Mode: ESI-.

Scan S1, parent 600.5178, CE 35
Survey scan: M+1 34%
strong (over 20%) at m/z 464.273 / 554.513 [C34H68NO4- (CH2O2 lost)].
medium (5 to 20%) at m/z 76.888 / 105.146 / 171.970 / 255.232 [C16H31O2-] / 256.119 / 267.232 [C17H31O2-] / 296.257 [C18H34NO2-] / 298.274 [C18H36NO2-] / 310.273 [C19H36NO2-] / 480.297 / 506.810 / 526.338 / 554.325 / 554.369.
Identity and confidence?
Ion formula C35H70NO6-; adduct and structure open. Class: Sphingolipids. tR 432 s.

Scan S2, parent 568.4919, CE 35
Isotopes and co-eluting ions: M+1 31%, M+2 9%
strong (over 20%) at m/z 280.263 [C18H34NO-] / 522.487 [C33H64NO3- (CH2O2 lost)].
medium (5 to 20%) at m/z 223.206 [C15H27O-] / 237.221 [C16H29O-] / 492.477 [C32H62NO2- (C2H4O3 lost)].
weak (up to 5%) at m/z 76.035 / 99.018 / 101.892 / 122.866 / 165.947 / 203.181 / 254.246 / 263.980 / 265.814 / 265.830 / 292.240 / 295.902 / 296.257 / 310.066 / 367.098 / 367.172 / 474.465 [C32H60NO- (C2H6O4 lost)].
Identity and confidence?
Ion formula C34H66NO5-; adduct and structure open. Class: Sphingolipids. tR 433 s.

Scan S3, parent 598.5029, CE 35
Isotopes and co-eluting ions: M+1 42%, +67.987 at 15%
strong (over 20%) at m/z 552.497 [C34H66NO4- (CH2O2 lost)].
medium (5 to 20%) at m/z 225.221 [C15H29O-] / 504.476 [C33H62NO2- (C2H6O4 lost)].
weak (up to 5%) at m/z 132.887 / 216.068 / 237.220 / 263.238 / 266.159 / 268.263 / 271.226 / 280.261 / 296.258 [C18H34NO2-] / 304.750 / 312.252 / 552.447.
Annotation?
Ion formula C35H68NO6-; adduct and structure open. Class: Sphingolipids. tR 435 s.

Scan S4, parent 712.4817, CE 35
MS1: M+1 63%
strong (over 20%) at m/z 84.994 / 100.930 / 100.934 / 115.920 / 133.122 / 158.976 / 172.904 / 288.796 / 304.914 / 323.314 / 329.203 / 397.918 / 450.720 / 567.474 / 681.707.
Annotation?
No confident match or formula. tR 436 s.

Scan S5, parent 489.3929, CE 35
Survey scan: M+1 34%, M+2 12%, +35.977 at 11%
strong (over 20%) at m/z 489.393 [C31H53O4- (precursor)].
medium (5 to 20%) at m/z 177.091 [C11H13O2-].
weak (up to 5%) at m/z 112.985 / 152.150 / 222.984 / 267.267 [C18H35O-] / 284.931.
What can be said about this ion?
Ion formula C31H53O4-; adduct and structure open. tR 438 s.

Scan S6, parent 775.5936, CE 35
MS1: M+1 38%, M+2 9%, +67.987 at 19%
strong (over 20%) at m/z 715.573 [C40H80N2O6P- (C2H4O2 lost)].
medium (5 to 20%) at m/z 168.042 [C4H11NO4P-] / 715.642.
weak (up to 5%) at m/z 89.087 / 104.119 / 140.120 / 146.016 / 241.881 / 305.347.
Identity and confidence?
sphingomyelin; SM 36:1;O2; C41H83N2O6P; [M+HCOO]-. tR 439 s.

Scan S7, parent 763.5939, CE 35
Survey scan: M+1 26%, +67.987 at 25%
strong (over 20%) at m/z 627.518 / 703.573 [C39H80N2O6P- (C2H4O2 lost)] / 717.568.
medium (5 to 20%) at m/z 168.042 [C4H11NO4P-] / 701.537.
weak (up to 5%) at m/z 199.906 / 227.752 / 232.799 / 246.084 / 464.392 / 609.508 / 627.458 / 663.746 / 699.555.
Annotation?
SM 35:0;O2, C40H83N2O6P, [M+HCOO]-; sphingomyelin by its class-specific fragments. Only the total of carbons and double bonds is known. tR 442 s.

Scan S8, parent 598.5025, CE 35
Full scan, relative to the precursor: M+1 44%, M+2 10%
strong (over 20%) at m/z 552.498 [C34H66NO4- (CH2O2 lost)].
medium (5 to 20%) at m/z 225.221 [C15H29O-] / 237.221 [C16H29O-].
weak (up to 5%) at m/z 99.020 / 182.013 / 253.215 [C16H29O2-] / 281.256 / 296.257 [C18H34NO2-] / 340.158 / 454.209 / 491.281 / 504.479 / 523.751.
Annotation?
Ion formula C35H68NO6-; adduct and structure open. Class: Sphingolipids. tR 443 s.

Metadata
Species: Homo sapiens
MS platform: Obitrap ID-X Tribrid
This injection: clinical group: deceased body donor; time: 2-10 days (fresh, pre-placement); decomposition stage: Fresh; material: tibial bone; method: HILIC, negative ESI, metabolomics
Data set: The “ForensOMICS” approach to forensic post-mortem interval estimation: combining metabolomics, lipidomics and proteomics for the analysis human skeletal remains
